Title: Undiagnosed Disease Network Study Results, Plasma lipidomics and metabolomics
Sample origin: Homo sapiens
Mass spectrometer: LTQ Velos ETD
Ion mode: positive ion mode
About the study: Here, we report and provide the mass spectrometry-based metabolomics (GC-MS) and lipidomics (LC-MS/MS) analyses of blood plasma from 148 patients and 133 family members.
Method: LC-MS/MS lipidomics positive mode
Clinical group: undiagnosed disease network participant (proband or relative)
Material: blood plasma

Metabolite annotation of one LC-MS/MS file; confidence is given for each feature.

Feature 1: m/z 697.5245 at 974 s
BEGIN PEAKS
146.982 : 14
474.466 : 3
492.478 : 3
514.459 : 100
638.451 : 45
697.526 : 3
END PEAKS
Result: Lipid SM 32:1;O2 (C37H75N2O6P, [M+Na]+); chains and positions are not fixed.
Assigned peaks: m/z 697.526 precursor | m/z 638.451 C34H66NNaO6P+ | m/z 514.459 C32H61NNaO2+ | m/z 146.982 C2H5NaO4P+

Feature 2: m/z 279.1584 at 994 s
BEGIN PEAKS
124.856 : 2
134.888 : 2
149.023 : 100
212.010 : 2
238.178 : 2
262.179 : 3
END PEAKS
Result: Ion C16H23O4+, likely [M+H]+ of C16H22O4; structure open. Likely class: Benzene and substituted derivatives.
Assigned peaks: m/z 149.023 C8H5O3+
Candidates for C16H22O4 [M+H]+, with the chance of each: Dibutyl phthalate, CCCCOC(=O)c1ccccc1C(=O)OCCCC (0.30) | Diisobutyl phthalate, CC(C)COC(=O)c1ccccc1C(=O)OCC(C)C (0.07) | Octyl hydrogen phthalate, CCCCCCCCOC(=O)c1ccccc1C(=O)O (0.05) | not listed (0.58)

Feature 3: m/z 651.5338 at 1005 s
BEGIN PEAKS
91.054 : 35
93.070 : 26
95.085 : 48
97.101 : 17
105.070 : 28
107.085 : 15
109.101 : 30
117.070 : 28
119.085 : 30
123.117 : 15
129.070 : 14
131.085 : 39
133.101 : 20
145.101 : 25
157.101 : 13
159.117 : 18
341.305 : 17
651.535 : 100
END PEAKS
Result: Ion C43H71O4+, likely [M+H-H2O]+ of C43H72O5; structure open. Likely class: Glycerolipids.
Assigned peaks: m/z 651.535 precursor | m/z 341.305 C21H41O3+ | m/z 159.117 C12H15+ | m/z 157.101 C12H13+ | m/z 145.101 C11H13+ | m/z 133.101 C10H13+ | m/z 131.085 C10H11+ | m/z 129.070 C10H9+ | m/z 123.117 C9H15+ | m/z 119.085 C9H11+ | m/z 117.070 C9H9+ | m/z 109.101 C8H13+ | m/z 107.085 C8H11+ | m/z 105.070 C8H9+ | m/z 97.101 C7H13+ | m/z 95.085 C7H11+ | m/z 93.070 C7H9+ | m/z 91.054 C7H7+

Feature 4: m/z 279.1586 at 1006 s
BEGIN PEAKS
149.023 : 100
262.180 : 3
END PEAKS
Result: Ion C16H23O4+, likely [M+H]+ of C16H22O4; structure open. Likely class: Benzene and substituted derivatives.
Assigned peaks: m/z 149.023 C8H5O3+
Candidates for C16H22O4 [M+H]+, with the chance of each: Diisobutyl phthalate, CC(C)COC(=O)c1ccccc1C(=O)OCC(C)C (0.29) | Dibutyl phthalate, CCCCOC(=O)c1ccccc1C(=O)OCCCC (0.08) | Octyl hydrogen phthalate, CCCCCCCCOC(=O)c1ccccc1C(=O)O (0.07) | MEHP, CCCCC(CC)COC(=O)c1ccccc1C(=O)O (0.06) | not listed (0.50)

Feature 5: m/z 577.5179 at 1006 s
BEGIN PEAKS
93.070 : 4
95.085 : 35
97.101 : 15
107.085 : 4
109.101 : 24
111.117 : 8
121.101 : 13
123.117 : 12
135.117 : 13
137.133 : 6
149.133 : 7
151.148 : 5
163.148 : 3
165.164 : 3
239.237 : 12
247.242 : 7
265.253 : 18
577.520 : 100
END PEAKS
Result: The ion is C37H69O4+. Likely class: Glycerolipids.
Assigned peaks: m/z 577.520 precursor | m/z 265.253 C18H33O+ | m/z 247.242 C18H31+ | m/z 239.237 C16H31O+ | m/z 165.164 C12H21+ | m/z 163.148 C12H19+ | m/z 151.148 C11H19+ | m/z 149.133 C11H17+ | m/z 137.133 C10H17+ | m/z 135.117 C10H15+ | m/z 123.117 C9H15+ | m/z 121.101 C9H13+ | m/z 111.117 C8H15+ | m/z 109.101 C8H13+ | m/z 107.085 C8H11+ | m/z 97.101 C7H13+ | m/z 95.085 C7H11+ | m/z 93.070 C7H9+

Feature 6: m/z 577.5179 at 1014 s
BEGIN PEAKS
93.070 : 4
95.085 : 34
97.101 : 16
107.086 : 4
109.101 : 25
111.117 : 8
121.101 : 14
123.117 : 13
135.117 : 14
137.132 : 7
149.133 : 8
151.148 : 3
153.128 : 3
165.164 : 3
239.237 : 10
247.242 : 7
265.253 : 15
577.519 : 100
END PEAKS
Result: The ion is C37H69O4+. Likely class: Glycerolipids.
Assigned peaks: m/z 577.519 precursor | m/z 265.253 C18H33O+ | m/z 247.242 C18H31+ | m/z 239.237 C16H31O+ | m/z 165.164 C12H21+ | m/z 153.128 C10H17O+ | m/z 151.148 C11H19+ | m/z 149.133 C11H17+ | m/z 137.132 C10H17+ | m/z 135.117 C10H15+ | m/z 123.117 C9H15+ | m/z 121.101 C9H13+ | m/z 111.117 C8H15+ | m/z 109.101 C8H13+ | m/z 107.086 C8H11+ | m/z 97.101 C7H13+ | m/z 95.085 C7H11+ | m/z 93.070 C7H9+

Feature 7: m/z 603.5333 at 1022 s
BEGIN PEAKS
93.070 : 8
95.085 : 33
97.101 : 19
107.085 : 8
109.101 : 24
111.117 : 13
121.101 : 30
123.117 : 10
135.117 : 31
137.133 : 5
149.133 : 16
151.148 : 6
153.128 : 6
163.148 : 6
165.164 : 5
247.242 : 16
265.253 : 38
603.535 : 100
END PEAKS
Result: The ion is C39H71O4+. Likely class: Glycerolipids.
Assigned peaks: m/z 603.535 precursor | m/z 265.253 C18H33O+ | m/z 247.242 C18H31+ | m/z 165.164 C12H21+ | m/z 163.148 C12H19+ | m/z 153.128 C10H17O+ | m/z 151.148 C11H19+ | m/z 149.133 C11H17+ | m/z 137.133 C10H17+ | m/z 135.117 C10H15+ | m/z 123.117 C9H15+ | m/z 121.101 C9H13+ | m/z 111.117 C8H15+ | m/z 109.101 C8H13+ | m/z 107.085 C8H11+ | m/z 97.101 C7H13+ | m/z 95.085 C7H11+ | m/z 93.070 C7H9+

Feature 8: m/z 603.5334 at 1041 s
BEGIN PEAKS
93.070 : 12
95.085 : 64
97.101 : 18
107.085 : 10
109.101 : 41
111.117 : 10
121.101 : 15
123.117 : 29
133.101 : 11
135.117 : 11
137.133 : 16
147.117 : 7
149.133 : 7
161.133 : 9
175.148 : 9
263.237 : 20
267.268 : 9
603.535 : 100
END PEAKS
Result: Ion C39H71O4+, likely [M+H-H2O]+ of C39H72O5; structure open. Likely class: Glycerolipids.
Assigned peaks: m/z 603.535 precursor | m/z 267.268 C18H35O+ | m/z 263.237 C18H31O+ | m/z 175.148 C13H19+ | m/z 161.133 C12H17+ | m/z 149.133 C11H17+ | m/z 147.117 C11H15+ | m/z 137.133 C10H17+ | m/z 135.117 C10H15+ | m/z 133.101 C10H13+ | m/z 123.117 C9H15+ | m/z 121.101 C9H13+ | m/z 111.117 C8H15+ | m/z 109.101 C8H13+ | m/z 107.085 C8H11+ | m/z 97.101 C7H13+ | m/z 95.085 C7H11+ | m/z 93.070 C7H9+

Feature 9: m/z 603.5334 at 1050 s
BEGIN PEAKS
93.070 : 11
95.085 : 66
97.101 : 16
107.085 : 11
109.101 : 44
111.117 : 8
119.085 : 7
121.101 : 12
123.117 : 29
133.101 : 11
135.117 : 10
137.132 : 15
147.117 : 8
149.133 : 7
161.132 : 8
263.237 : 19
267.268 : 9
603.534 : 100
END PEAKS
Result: Ion C39H71O4+, likely [M+H-H2O]+ of C39H72O5; structure open. Likely class: Glycerolipids.
Assigned peaks: m/z 603.534 precursor | m/z 267.268 C18H35O+ | m/z 263.237 C18H31O+ | m/z 161.132 C12H17+ | m/z 149.133 C11H17+ | m/z 147.117 C11H15+ | m/z 137.132 C10H17+ | m/z 135.117 C10H15+ | m/z 133.101 C10H13+ | m/z 123.117 C9H15+ | m/z 121.101 C9H13+ | m/z 119.085 C9H11+ | m/z 111.117 C8H15+ | m/z 109.101 C8H13+ | m/z 107.085 C8H11+ | m/z 97.101 C7H13+ | m/z 95.085 C7H11+ | m/z 93.070 C7H9+

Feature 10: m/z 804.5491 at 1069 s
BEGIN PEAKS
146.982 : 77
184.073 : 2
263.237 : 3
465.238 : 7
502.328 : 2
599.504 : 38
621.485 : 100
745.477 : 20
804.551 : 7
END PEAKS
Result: Ion C44H80NNaO8P+, likely [M+Na]+ of C44H80NO8P; structure open. Likely class: Glycerophospholipids.
Assigned peaks: m/z 804.551 precursor | m/z 745.477 C41H71NaO8P+ | m/z 599.504 C39H67O4+ | m/z 465.238 C23H39NaO6P+ | m/z 146.982 C2H5NaO4P+

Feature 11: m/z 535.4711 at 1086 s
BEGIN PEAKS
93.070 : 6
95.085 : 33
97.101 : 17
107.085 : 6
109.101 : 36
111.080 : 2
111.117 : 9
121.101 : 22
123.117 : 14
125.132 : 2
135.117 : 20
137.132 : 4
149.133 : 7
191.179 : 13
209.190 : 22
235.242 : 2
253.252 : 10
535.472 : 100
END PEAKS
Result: The ion is C34H63O4+. Likely class: Glycerolipids.
Assigned peaks: m/z 535.472 precursor | m/z 253.252 C17H33O+ | m/z 235.242 C17H31+ | m/z 209.190 C14H25O+ | m/z 191.179 C14H23+ | m/z 149.133 C11H17+ | m/z 137.132 C10H17+ | m/z 135.117 C10H15+ | m/z 125.132 C9H17+ | m/z 123.117 C9H15+ | m/z 121.101 C9H13+ | m/z 111.117 C8H15+ | m/z 111.080 C7H11O+ | m/z 109.101 C8H13+ | m/z 107.085 C8H11+ | m/z 97.101 C7H13+ | m/z 95.085 C7H11+ | m/z 93.070 C7H9+

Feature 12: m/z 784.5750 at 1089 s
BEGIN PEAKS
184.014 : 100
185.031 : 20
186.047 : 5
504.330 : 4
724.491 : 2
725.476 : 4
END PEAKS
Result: Not annotated.

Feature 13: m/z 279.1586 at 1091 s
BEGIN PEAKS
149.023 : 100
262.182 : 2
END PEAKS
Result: Ion C16H23O4+, likely [M+H]+ of C16H22O4; structure open. Likely class: Benzene and substituted derivatives.
Assigned peaks: m/z 149.023 C8H5O3+
Candidates for C16H22O4 [M+H]+, with the chance of each: Diisobutyl phthalate, CC(C)COC(=O)c1ccccc1C(=O)OCC(C)C (0.29) | Dibutyl phthalate, CCCCOC(=O)c1ccccc1C(=O)OCCCC (0.07) | Octyl hydrogen phthalate, CCCCCCCCOC(=O)c1ccccc1C(=O)O (0.07) | not listed (0.57)

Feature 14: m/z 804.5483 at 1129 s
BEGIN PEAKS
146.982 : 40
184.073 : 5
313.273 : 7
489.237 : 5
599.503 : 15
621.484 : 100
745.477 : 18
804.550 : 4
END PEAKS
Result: Ion C44H80NNaO8P+, likely [M+Na]+ of C44H80NO8P; structure open. Likely class: Glycerophospholipids.
Assigned peaks: m/z 804.550 precursor | m/z 745.477 C41H71NaO8P+ | m/z 489.237 C25H39NaO6P+ | m/z 313.273 C19H37O3+ | m/z 146.982 C2H5NaO4P+

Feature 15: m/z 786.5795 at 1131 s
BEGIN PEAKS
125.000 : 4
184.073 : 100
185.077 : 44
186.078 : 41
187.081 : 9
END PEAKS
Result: Not annotated.

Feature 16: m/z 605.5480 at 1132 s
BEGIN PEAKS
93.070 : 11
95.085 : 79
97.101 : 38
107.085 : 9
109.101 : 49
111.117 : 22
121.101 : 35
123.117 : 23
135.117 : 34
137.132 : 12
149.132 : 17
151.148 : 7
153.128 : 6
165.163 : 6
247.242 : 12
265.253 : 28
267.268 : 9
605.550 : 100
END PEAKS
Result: Ion C39H73O4+, likely [M+H-H2O]+ of C39H74O5; structure open. Likely class: Glycerolipids.
Assigned peaks: m/z 605.550 precursor | m/z 267.268 C18H35O+ | m/z 265.253 C18H33O+ | m/z 247.242 C18H31+ | m/z 165.163 C12H21+ | m/z 153.128 C10H17O+ | m/z 151.148 C11H19+ | m/z 149.132 C11H17+ | m/z 137.132 C10H17+ | m/z 135.117 C10H15+ | m/z 123.117 C9H15+ | m/z 121.101 C9H13+ | m/z 111.117 C8H15+ | m/z 109.101 C8H13+ | m/z 107.085 C8H11+ | m/z 97.101 C7H13+ | m/z 95.085 C7H11+ | m/z 93.070 C7H9+

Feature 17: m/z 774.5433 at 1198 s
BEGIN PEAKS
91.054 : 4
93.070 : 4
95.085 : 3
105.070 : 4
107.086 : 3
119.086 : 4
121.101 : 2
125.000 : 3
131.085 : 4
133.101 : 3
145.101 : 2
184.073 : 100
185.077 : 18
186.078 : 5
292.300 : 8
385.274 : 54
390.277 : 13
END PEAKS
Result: The ion is C45H77NO7P+. Likely class: Glycerophospholipids.
Assigned peaks: m/z 390.277 C20H41NO4P+ | m/z 385.274 C25H37O3+ | m/z 292.300 C20H38N+ | m/z 184.073 C5H15NO4P+ | m/z 91.054 C7H7+

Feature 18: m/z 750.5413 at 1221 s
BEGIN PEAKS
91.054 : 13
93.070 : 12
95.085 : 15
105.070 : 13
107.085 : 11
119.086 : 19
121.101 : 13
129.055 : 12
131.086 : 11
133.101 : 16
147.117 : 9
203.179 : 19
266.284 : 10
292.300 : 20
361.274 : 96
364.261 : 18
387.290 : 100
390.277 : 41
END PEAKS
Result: The ion is C43H77NO7P+. Likely class: Glycerophospholipids.
Assigned peaks: m/z 390.277 C20H41NO4P+ | m/z 387.290 C25H39O3+ | m/z 364.261 C18H39NO4P+ | m/z 361.274 C23H37O3+ | m/z 292.300 C20H38N+ | m/z 266.284 C18H36N+ | m/z 203.179 C15H23+ | m/z 147.117 C11H15+ | m/z 133.101 C10H13+ | m/z 131.086 C10H11+ | m/z 129.055 C6H9O3+ | m/z 121.101 C9H13+ | m/z 119.086 C9H11+ | m/z 107.085 C8H11+ | m/z 105.070 C8H9+ | m/z 95.085 C7H11+ | m/z 93.070 C7H9+ | m/z 91.054 C7H7+

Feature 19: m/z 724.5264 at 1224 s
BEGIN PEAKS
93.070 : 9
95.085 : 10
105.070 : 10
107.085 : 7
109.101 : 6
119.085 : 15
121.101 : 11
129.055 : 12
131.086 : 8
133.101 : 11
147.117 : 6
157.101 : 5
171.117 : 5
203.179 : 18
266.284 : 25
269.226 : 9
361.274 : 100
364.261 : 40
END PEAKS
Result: The ion is C41H75NO7P+. Likely class: Glycerophospholipids.
Assigned peaks: m/z 364.261 C18H39NO4P+ | m/z 361.274 C23H37O3+ | m/z 269.226 C20H29+ | m/z 266.284 C18H36N+ | m/z 203.179 C15H23+ | m/z 171.117 C13H15+ | m/z 157.101 C12H13+ | m/z 147.117 C11H15+ | m/z 133.101 C10H13+ | m/z 131.086 C10H11+ | m/z 129.055 C6H9O3+ | m/z 121.101 C9H13+ | m/z 119.085 C9H11+ | m/z 109.101 C8H13+ | m/z 107.085 C8H11+ | m/z 105.070 C8H9+ | m/z 95.085 C7H11+ | m/z 93.070 C7H9+

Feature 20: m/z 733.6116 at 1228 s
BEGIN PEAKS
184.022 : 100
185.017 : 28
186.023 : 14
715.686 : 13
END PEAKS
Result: Unknown.

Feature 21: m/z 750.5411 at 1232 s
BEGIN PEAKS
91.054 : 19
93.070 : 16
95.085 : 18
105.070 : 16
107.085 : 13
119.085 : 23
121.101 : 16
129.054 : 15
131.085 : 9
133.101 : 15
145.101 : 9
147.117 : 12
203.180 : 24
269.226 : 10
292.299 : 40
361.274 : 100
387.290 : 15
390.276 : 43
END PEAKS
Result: The ion is C43H77NO7P+. Likely class: Glycerophospholipids.
Assigned peaks: m/z 390.276 C20H41NO4P+ | m/z 387.290 C25H39O3+ | m/z 361.274 C23H37O3+ | m/z 292.299 C20H38N+ | m/z 269.226 C20H29+ | m/z 203.180 C15H23+ | m/z 147.117 C11H15+ | m/z 145.101 C11H13+ | m/z 133.101 C10H13+ | m/z 131.085 C10H11+ | m/z 129.054 C6H9O3+ | m/z 121.101 C9H13+ | m/z 119.085 C9H11+ | m/z 107.085 C8H11+ | m/z 105.070 C8H9+ | m/z 95.085 C7H11+ | m/z 93.070 C7H9+ | m/z 91.054 C7H7+

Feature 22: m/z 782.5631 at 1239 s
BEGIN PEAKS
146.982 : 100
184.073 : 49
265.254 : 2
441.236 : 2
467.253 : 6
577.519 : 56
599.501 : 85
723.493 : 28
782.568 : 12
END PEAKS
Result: Lipid PC 34:1 (C42H82NO8P, [M+Na]+); chains and positions are not fixed.
Assigned peaks: m/z 782.568 precursor | m/z 723.493 C39H73NaO8P+ | m/z 577.519 C37H69O4+ | m/z 467.253 C23H41NaO6P+ | m/z 146.982 C2H5NaO4P+

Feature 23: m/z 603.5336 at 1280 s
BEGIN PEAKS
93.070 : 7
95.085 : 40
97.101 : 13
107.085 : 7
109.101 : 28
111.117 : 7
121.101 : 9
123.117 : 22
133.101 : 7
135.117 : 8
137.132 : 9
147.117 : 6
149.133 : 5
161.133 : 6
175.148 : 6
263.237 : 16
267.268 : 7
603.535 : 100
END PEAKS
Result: The ion is C39H71O4+. Likely class: Glycerolipids.
Assigned peaks: m/z 603.535 precursor | m/z 267.268 C18H35O+ | m/z 263.237 C18H31O+ | m/z 175.148 C13H19+ | m/z 161.133 C12H17+ | m/z 149.133 C11H17+ | m/z 147.117 C11H15+ | m/z 137.132 C10H17+ | m/z 135.117 C10H15+ | m/z 133.101 C10H13+ | m/z 123.117 C9H15+ | m/z 121.101 C9H13+ | m/z 111.117 C8H15+ | m/z 109.101 C8H13+ | m/z 107.085 C8H11+ | m/z 97.101 C7H13+ | m/z 95.085 C7H11+ | m/z 93.070 C7H9+

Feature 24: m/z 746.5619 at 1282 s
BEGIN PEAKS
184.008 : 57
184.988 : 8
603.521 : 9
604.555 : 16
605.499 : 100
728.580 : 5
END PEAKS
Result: Unknown.

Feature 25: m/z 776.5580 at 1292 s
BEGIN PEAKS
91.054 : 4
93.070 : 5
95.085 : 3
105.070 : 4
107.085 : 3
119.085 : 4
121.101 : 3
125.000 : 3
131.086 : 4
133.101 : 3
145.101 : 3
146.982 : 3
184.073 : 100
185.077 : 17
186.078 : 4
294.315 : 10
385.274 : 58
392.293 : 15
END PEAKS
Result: The ion is C45H79NO7P+. Likely class: Glycerophospholipids.
Assigned peaks: m/z 392.293 C20H43NO4P+ | m/z 385.274 C25H37O3+ | m/z 294.315 C20H40N+ | m/z 184.073 C5H15NO4P+ | m/z 131.086 C10H11+ | m/z 93.070 C7H9+ | m/z 91.054 C7H7+

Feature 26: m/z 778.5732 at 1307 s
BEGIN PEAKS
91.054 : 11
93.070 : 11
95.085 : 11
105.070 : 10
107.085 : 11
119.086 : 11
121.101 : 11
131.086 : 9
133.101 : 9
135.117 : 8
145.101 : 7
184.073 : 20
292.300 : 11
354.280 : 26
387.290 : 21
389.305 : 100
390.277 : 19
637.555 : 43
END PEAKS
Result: The ion is C45H81NO7P+. Likely class: Glycerophospholipids.
Assigned peaks: m/z 637.555 C43H73O3+ | m/z 390.277 C20H41NO4P+ | m/z 389.305 C25H41O3+ | m/z 387.290 C25H39O3+ | m/z 354.280 C24H36NO+ | m/z 292.300 C20H38N+ | m/z 184.073 C5H15NO4P+ | m/z 145.101 C11H13+ | m/z 135.117 C10H15+ | m/z 133.101 C10H13+ | m/z 131.086 C10H11+ | m/z 121.101 C9H13+ | m/z 119.086 C9H11+ | m/z 107.085 C8H11+ | m/z 105.070 C8H9+ | m/z 95.085 C7H11+ | m/z 93.070 C7H9+ | m/z 91.054 C7H7+

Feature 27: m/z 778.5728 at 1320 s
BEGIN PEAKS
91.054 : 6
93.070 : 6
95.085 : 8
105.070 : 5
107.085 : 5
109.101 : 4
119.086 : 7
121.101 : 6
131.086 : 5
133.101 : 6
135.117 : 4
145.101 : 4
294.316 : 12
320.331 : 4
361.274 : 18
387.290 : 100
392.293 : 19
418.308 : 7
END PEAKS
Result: The ion is C45H81NO7P+. Likely class: Glycerophospholipids.
Assigned peaks: m/z 418.308 C22H45NO4P+ | m/z 392.293 C20H43NO4P+ | m/z 387.290 C25H39O3+ | m/z 361.274 C23H37O3+ | m/z 294.316 C20H40N+ | m/z 135.117 C10H15+ | m/z 133.101 C10H13+ | m/z 131.086 C10H11+ | m/z 121.101 C9H13+ | m/z 119.086 C9H11+ | m/z 107.085 C8H11+ | m/z 105.070 C8H9+ | m/z 95.085 C7H11+ | m/z 93.070 C7H9+ | m/z 91.054 C7H7+

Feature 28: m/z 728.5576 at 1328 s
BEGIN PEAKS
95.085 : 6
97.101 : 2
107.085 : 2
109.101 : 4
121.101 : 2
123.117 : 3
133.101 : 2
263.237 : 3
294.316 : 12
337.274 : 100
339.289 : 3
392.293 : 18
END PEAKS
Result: The ion is C41H79NO7P+. Likely class: Glycerophospholipids.
Assigned peaks: m/z 392.293 C20H43NO4P+ | m/z 337.274 C21H37O3+ | m/z 294.316 C20H40N+ | m/z 109.101 C8H13+ | m/z 95.085 C7H11+

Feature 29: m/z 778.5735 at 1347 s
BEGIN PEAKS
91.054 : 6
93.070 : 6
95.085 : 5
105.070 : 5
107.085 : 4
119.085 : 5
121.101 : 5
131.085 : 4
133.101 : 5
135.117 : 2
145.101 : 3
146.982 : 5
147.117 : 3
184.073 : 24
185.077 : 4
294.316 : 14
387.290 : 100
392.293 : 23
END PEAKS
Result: The ion is C45H81NO7P+. Likely class: Glycerophospholipids.
Assigned peaks: m/z 392.293 C20H43NO4P+ | m/z 387.290 C25H39O3+ | m/z 294.316 C20H40N+ | m/z 184.073 C5H15NO4P+ | m/z 133.101 C10H13+ | m/z 131.085 C10H11+ | m/z 121.101 C9H13+ | m/z 119.085 C9H11+ | m/z 107.085 C8H11+ | m/z 105.070 C8H9+ | m/z 95.085 C7H11+ | m/z 93.070 C7H9+ | m/z 91.054 C7H7+
